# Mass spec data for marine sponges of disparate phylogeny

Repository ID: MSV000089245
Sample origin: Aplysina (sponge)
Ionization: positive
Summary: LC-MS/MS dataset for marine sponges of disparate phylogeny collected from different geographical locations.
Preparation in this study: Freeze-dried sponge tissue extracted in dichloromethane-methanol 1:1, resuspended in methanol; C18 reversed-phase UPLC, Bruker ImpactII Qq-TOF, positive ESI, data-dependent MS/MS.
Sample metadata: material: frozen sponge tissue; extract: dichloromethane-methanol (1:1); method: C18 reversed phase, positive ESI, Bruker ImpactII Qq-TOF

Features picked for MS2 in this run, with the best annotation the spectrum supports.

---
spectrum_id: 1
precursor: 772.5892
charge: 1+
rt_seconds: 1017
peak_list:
  - [86.0973, 3]
  - [125.0001, 3]
  - [137.0601, 5, "C8H9O2+"]
  - [146.9819, 11]
  - [184.0732, 100, "C5H15NO4P+"]
  - [185.0770, 5]
  - [277.1797, 10, "C17H25O3+"]
  - [769.5533, 8]
  - [770.5589, 3]
  - [772.5831, 15, "precursor"]
-> Best ion formula, uncertain: C43H83NO8P+.

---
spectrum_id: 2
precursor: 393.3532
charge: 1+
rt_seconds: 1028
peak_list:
  - [81.0705, 4, "C6H9+"]
  - [95.0862, 9, "C7H11+"]
  - [142.0783, 5]
  - [157.1017, 46, "C12H13+"]
  - [158.1057, 4]
  - [159.1175, 14, "C12H15+"]
  - [171.1165, 4, "C13H15+"]
  - [184.0735, 4]
  - [393.3523, 100, "precursor"]
-> Best ion formula, uncertain: C29H45+. This ion alone may not settle the call.

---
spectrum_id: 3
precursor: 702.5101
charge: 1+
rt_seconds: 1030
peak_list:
  - [86.0973, 3]
  - [124.9999, 3]
  - [184.0736, 100, "C5H15NO4P+"]
  - [185.0769, 5]
  - [186.0779, 1]
  - [321.1679, 3]
  - [702.5069, 24, "precursor"]
-> [M+H]+ of PC 30:2, C38H72NO8P (rule-based lipid annotation).

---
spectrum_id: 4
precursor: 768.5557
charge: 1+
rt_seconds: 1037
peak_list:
  - [86.0971, 6, "C5H12N+"]
  - [125.0002, 2]
  - [146.9820, 21]
  - [184.0735, 100, "C5H15NO4P+"]
  - [185.0766, 4]
  - [563.5035, 3]
  - [585.4871, 3]
  - [766.5353, 2]
  - [768.5523, 17, "precursor"]
-> Best ion formula, uncertain: C43H79NO8P+.

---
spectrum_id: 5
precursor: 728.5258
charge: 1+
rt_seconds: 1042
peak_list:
  - [86.0974, 3]
  - [124.9999, 3]
  - [168.0782, 2]
  - [184.0732, 100, "C5H15NO4P+"]
  - [185.0766, 4]
  - [268.2635, 13, "C17H34NO+"]
  - [269.2685, 3]
  - [361.2734, 1]
  - [728.5211, 19, "precursor"]
-> Level 3: PC 32:3 | C40H74NO8P | [M+H]+.

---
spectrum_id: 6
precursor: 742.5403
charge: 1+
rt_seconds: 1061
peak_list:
  - [86.0970, 3]
  - [125.0002, 3]
  - [168.0784, 1]
  - [184.0733, 100, "C5H15NO4P+"]
  - [185.0770, 5]
  - [742.5385, 11, "precursor"]
-> Composition C41H77NO8P+; not identified further. Class: Glycerophospholipids.

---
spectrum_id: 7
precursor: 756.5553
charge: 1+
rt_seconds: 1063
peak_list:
  - [126.0553, 8, "C6H8NO2+"]
  - [138.0551, 14, "C7H8NO2+"]
  - [146.9818, 7]
  - [168.0659, 7, "C8H10NO3+"]
  - [184.0733, 100, "C5H15NO4P+"]
  - [186.0765, 8]
  - [204.0869, 34, "C8H14NO5+"]
  - [556.5298, 14, "C34H70NO4+"]
  - [754.5372, 10]
  - [756.5507, 7, "precursor"]
-> Lipid PC 34:3 (C42H78NO8P, [M+H]+); chains and positions are not fixed.

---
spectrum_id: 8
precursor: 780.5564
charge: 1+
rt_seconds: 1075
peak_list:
  - [124.9998, 4, "C2H6O4P+"]
  - [168.0779, 5, "C5H15NO3P+"]
  - [184.0733, 100, "C5H15NO4P+"]
  - [185.0764, 6]
  - [780.5527, 12, "precursor"]
-> C44H79NO8P+; most likely C44H78NO8P as [M+H]+. No structure assigned. Class: Glycerophospholipids.

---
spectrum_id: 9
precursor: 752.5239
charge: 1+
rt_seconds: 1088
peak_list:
  - [86.0971, 6, "C5H12N+"]
  - [125.0006, 4, "C2H6O4P+"]
  - [146.9824, 14]
  - [184.0739, 100, "C5H15NO4P+"]
  - [185.0768, 10]
  - [186.0794, 3]
  - [748.5826, 8]
  - [749.5887, 7]
  - [750.5910, 4]
  - [752.5197, 13, "precursor"]
-> Lipid PC 34:5 (C42H74NO8P, [M+H]+); chains and positions are not fixed.

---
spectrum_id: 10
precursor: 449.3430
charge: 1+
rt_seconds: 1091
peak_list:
  - [171.0809, 10, "C12H11O+"]
  - [187.0757, 33, "C12H11O2+"]
  - [197.0962, 8, "C14H13O+"]
  - [199.0756, 7, "C13H11O2+"]
  - [221.0961, 8, "C16H13O+"]
  - [225.0909, 12, "C15H13O2+"]
  - [235.1116, 6, "C17H15O+"]
  - [238.0993, 8, "C16H14O2+•"]
  - [253.1228, 12, "C17H17O2+"]
  - [449.3417, 100, "precursor"]
-> Best ion formula, uncertain: C31H45O2+. Class: Prenol lipids.

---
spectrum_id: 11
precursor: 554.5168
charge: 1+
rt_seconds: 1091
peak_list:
  - [85.0291, 71, "C4H5O2+"]
  - [144.1019, 6, "C7H14NO2+"]
  - [552.4974, 4]
  - [554.5144, 100, "precursor"]
-> Composition C34H68NO4+; not identified further. Class: Fatty Acyls.

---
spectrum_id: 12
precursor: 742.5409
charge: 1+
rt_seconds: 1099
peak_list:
  - [73.0474, 5]
  - [147.0667, 5]
  - [149.0455, 5, "C5H9O5+"]
  - [184.0737, 100, "C5H15NO4P+"]
  - [185.0771, 5]
  - [281.0517, 12]
  - [299.0623, 9]
  - [429.0891, 5]
  - [503.1093, 8]
  - [742.5390, 12, "precursor"]
-> Composition C41H77NO8P+; not identified further. Class: Glycerophospholipids.

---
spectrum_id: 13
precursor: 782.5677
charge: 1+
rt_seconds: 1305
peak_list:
  - [86.0964, 13, "C5H12N+"]
  - [124.9986, 4]
  - [146.9806, 59]
  - [184.0717, 100]
  - [185.0754, 5]
  - [523.5088, 6, "C34H67O3+"]
  - [577.5185, 6]
  - [599.4965, 5]
  - [780.5475, 14]
  - [782.5636, 38, "precursor"]
-> Composition C42H82NNaO8P+; not identified further. Class: Glycerophospholipids.

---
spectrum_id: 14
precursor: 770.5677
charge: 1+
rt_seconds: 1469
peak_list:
  - [85.1012, 3]
  - [86.0961, 4]
  - [124.9997, 3]
  - [146.9809, 4]
  - [184.0728, 100, "C5H15NO4P+"]
  - [185.0754, 6]
  - [509.4923, 24, "C33H65O3+"]
  - [510.4975, 9]
  - [768.5500, 4]
  - [770.5681, 11, "precursor"]
-> C43H81NO8P+; most likely C43H80NO8P as [M+H]+. No structure assigned. Class: Glycerophospholipids.

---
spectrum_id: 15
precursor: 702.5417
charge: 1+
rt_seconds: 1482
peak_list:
  - [86.0966, 4]
  - [124.9992, 4, "C2H6O4P+"]
  - [150.0672, 3]
  - [168.0783, 63, "C5H15NO3P+"]
  - [169.0813, 4]
  - [184.0731, 100, "C5H15NO4P+"]
  - [185.0759, 4]
  - [563.5067, 3]
  - [702.5433, 17, "precursor"]
-> Composition C39H77NO7P+; not identified further. Class: Glycerophospholipids.
